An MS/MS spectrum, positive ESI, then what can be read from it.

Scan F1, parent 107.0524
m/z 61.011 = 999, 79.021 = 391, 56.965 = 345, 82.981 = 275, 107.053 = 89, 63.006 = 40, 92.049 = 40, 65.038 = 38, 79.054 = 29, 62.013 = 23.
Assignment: Likely formula C4H10OS ([M+H]+, ion C4H11OS+). RT = 260 s.
Structure candidates for C4H10OS [M+H]+, most likely first: Diethyl sulfoxide, CCS(=O)CC (0.21) | none of these (0.79)
Assigned peaks: m/z 107.053 C4H11OS+ (precursor) | m/z 79.021 C2H7OS+ (loss of C2H4) | m/z 61.011 C2H5S+ (loss of C2H6O)

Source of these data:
Instrument: maXis
Study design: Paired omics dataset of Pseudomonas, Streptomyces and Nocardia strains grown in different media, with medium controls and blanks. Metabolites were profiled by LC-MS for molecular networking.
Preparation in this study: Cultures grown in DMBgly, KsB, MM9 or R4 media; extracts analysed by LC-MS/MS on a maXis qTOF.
Medium: DMBgly
Run type: medium control
Title: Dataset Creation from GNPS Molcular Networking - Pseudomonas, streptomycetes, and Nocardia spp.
Keywords: paired omics, Pseudomonas, Nocardia, Streptomycetes
